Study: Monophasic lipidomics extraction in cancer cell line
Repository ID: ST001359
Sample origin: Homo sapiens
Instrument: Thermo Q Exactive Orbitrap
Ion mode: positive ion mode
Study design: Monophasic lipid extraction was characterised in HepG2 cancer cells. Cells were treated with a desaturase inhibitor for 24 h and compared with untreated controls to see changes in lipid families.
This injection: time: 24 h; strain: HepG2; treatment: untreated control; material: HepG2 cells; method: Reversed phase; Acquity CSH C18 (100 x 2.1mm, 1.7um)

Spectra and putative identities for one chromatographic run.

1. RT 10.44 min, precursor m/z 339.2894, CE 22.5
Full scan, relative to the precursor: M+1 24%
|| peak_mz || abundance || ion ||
|| 339.2897 || 100 || precursor ||
|| 95.0858 || 8 || C7H11+ ||
|| 265.2523 || 6 || C18H33O+ (C3H6O2 lost) ||
|| 97.1014 || 4 || C7H13+ ||
|| 83.0855 || 4 || C6H11+ ||
|| 121.1015 || 4 || C9H13+ ||
|| 111.1172 || 3 || C8H15+ ||
|| 69.0700 || 3 || C5H9+ ||
|| 109.1010 || 3 || C8H13+ ||
|| 135.1172 || 3 || C10H15+ ||
|| 60.0812 || 2 ||  ||
|| 251.8159 || 2 ||  ||
|| 115.9184 || 2 ||  ||
|| 57.0703 || 1 || C4H9+ ||
Call: The ion is C21H39O3+. Class: Glycerolipids. Possibly formed in the source.

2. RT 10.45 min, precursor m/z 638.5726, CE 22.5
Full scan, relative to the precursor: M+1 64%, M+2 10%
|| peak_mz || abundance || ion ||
|| 603.5352 || 100 || C39H71O4+ (H2O + NH3 lost) ||
|| 339.2895 || 85 || C21H39O3+ ||
|| 265.2534 || 7 || C18H33O+ ||
|| 67.0599 || 5 ||  ||
|| 83.0856 || 3 ||  ||
|| 97.1014 || 3 ||  ||
|| 95.0856 || 3 ||  ||
|| 109.1012 || 3 ||  ||
Call: Lipid: DG 18:1_18:1 (C39H72O5, [M+NH4]+). Chain lengths come from the fragments; sn-positions and double-bond positions are open.

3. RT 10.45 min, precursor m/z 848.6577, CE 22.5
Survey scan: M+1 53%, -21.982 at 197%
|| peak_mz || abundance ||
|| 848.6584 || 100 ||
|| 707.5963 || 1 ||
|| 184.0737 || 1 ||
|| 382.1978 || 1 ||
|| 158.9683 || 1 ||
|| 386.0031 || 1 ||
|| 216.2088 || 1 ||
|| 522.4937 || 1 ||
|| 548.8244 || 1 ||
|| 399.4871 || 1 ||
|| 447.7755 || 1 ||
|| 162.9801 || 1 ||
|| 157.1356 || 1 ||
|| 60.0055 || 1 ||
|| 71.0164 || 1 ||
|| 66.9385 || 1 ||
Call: Unknown.

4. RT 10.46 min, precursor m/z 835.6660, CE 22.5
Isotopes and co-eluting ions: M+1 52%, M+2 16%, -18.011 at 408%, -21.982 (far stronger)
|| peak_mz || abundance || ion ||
|| 776.5927 || 100 || C44H84NNaO6P+ (C3H9N lost) ||
|| 652.6001 || 82 ||  ||
|| 835.6652 || 48 || precursor ||
|| 142.9483 || 22 ||  ||
|| 86.0965 || 17 || C5H12N+ ||
|| 374.2361 || 5 ||  ||
|| 229.0170 || 4 ||  ||
|| 534.6843 || 4 ||  ||
|| 555.2393 || 4 ||  ||
Call: Lipid SM 42:2;O2 (C47H93N2O6P, [M+Na]+); chains and positions are not fixed.

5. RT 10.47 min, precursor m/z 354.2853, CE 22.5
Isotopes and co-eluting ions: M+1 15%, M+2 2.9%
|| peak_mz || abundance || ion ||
|| 103.0754 || 100 || C5H11O2+ ||
|| 175.1330 || 9 || C9H19O3+ (C8H21NO3 lost) ||
|| 59.0495 || 7 || C3H7O+ ||
|| 119.0703 || 5 || C5H11O3+ ||
|| 87.0443 || 4 || C4H7O2+ ||
|| 163.1330 || 4 || C8H19O3+ (C9H21NO3 lost) ||
|| 101.0962 || 2 ||  ||
Call: Likely formula C17H36O6 ([M+NH4]+, ion C17H40NO6+). Class: Organooxygen compounds.
Structure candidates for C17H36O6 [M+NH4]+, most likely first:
  CCCCOCCOCCOCOCCOCCOCCCC 0.24
  not listed 0.76

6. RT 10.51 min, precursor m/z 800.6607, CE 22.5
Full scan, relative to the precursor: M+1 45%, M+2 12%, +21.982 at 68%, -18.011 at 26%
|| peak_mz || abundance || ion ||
|| 264.2688 || 100 || C18H34N+ ||
|| 602.5884 || 68 || C40H76NO2+ (C6H14O7 lost) ||
|| 184.0737 || 44 || C9H12O4+• ||
|| 620.6008 || 23 || C40H78NO3+ (C6H12O6 lost) ||
|| 252.2696 || 16 ||  ||
|| 590.5875 || 14 || C39H76NO2+ ||
|| 782.6441 || 11 ||  ||
|| 604.6075 || 10 ||  ||
|| 659.5898 || 10 ||  ||
|| 282.2797 || 6 ||  ||
|| 236.2363 || 5 ||  ||
|| 356.3529 || 5 ||  ||
|| 373.8299 || 3 ||  ||
|| 146.9497 || 3 ||  ||
|| 450.9117 || 3 ||  ||
|| 105.8879 || 3 ||  ||
Call: [M+H]+ of HexCer 40:1;O3, C46H89NO9; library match, given at the level the spectrum supports. Only the total of carbons and double bonds is known. Class: hexosylceramide.

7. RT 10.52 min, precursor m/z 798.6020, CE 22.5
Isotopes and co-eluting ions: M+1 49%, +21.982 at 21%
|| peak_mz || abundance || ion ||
|| 657.5828 || 100 || C43H77O4+ (C2H8NO4P lost) ||
|| 369.3365 || 34 || C23H45O3+ ||
|| 184.0734 || 4 ||  ||
|| 57.0702 || 3 ||  ||
|| 71.0859 || 3 ||  ||
|| 97.1014 || 2 ||  ||
|| 81.0696 || 2 ||  ||
|| 271.2428 || 2 ||  ||
|| 88.1123 || 2 ||  ||
|| 792.0370 || 2 ||  ||
|| 210.7872 || 2 ||  ||
|| 88.0302 || 2 ||  ||
|| 752.8119 || 2 ||  ||
|| 73.0647 || 2 ||  ||
Call: Lipid: PE 40:3 (C45H84NO8P, [M+H]+). Only the total of carbons and double bonds is known.

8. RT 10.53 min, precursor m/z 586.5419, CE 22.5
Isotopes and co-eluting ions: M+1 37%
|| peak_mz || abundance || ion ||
|| 313.2738 || 100 || C19H37O3+ ||
|| 551.5035 || 52 || C35H67O4+ (H2O + NH3 lost) ||
|| 306.0035 || 3 ||  ||
|| 94.9477 || 3 ||  ||
|| 67.0884 || 3 ||  ||
|| 74.9001 || 3 ||  ||
|| 67.0846 || 3 ||  ||
Call: [M+NH4]+ of DG 16:0_16:0, C35H68O5 (rule-based lipid annotation). The spectrum gives chain length, not branching or attachment site.

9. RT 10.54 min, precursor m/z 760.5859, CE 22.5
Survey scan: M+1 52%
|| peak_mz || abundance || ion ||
|| 184.0735 || 100 || C5H15NO4P+ ||
|| 760.5817 || 9 || precursor ||
Call: Level 3: PC 34:1 | C42H82NO8P | [M+H]+.

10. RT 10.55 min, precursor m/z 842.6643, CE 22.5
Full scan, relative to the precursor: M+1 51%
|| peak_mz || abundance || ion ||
|| 184.0735 || 100 || C5H15NO4P+ ||
|| 842.6636 || 5 || precursor ||
Call: Likely formula C48H92NO8P ([M+H]+, ion C48H93NO8P+). Class: Glycerophospholipids.

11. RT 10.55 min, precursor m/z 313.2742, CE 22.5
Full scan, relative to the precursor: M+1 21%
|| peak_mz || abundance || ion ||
|| 313.2738 || 100 || precursor ||
|| 95.0855 || 7 || C7H11+ ||
|| 57.0703 || 7 || C4H9+ ||
|| 71.0857 || 5 || C5H11+ ||
|| 85.1013 || 5 || C6H13+ ||
|| 81.0700 || 3 || C6H9+ ||
|| 287.7160 || 3 ||  ||
|| 109.1009 || 3 || C8H13+ ||
Call: The ion is C19H37O3+. Class: Glycerolipids. Possibly formed in the source.

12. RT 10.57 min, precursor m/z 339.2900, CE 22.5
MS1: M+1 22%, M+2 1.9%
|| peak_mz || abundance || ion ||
|| 339.2895 || 100 || precursor ||
|| 83.0854 || 8 || C6H11+ ||
|| 95.0855 || 8 || C7H11+ ||
|| 109.1014 || 7 || C8H13+ ||
|| 81.0699 || 7 || C6H9+ ||
|| 135.1169 || 4 || C10H15+ ||
|| 97.1013 || 4 || C7H13+ ||
|| 69.0701 || 4 || C5H9+ ||
|| 60.0810 || 4 ||  ||
|| 121.1012 || 4 || C9H13+ ||
|| 247.2429 || 3 || C18H31+ (C3H8O3 lost) ||
|| 88.1123 || 2 ||  ||
|| 265.2519 || 2 || C18H33O+ (C3H6O2 lost) ||
|| 157.9198 || 2 ||  ||
|| 198.0585 || 2 ||  ||
|| 57.0700 || 2 || C4H9+ ||
|| 66.0041 || 2 ||  ||
|| 171.8928 || 2 ||  ||
|| 101.0605 || 2 || C5H9O2+ ||
|| 94.0259 || 2 ||  ||
Call: The ion is C21H39O3+. Class: Glycerolipids. Possibly formed in the source.
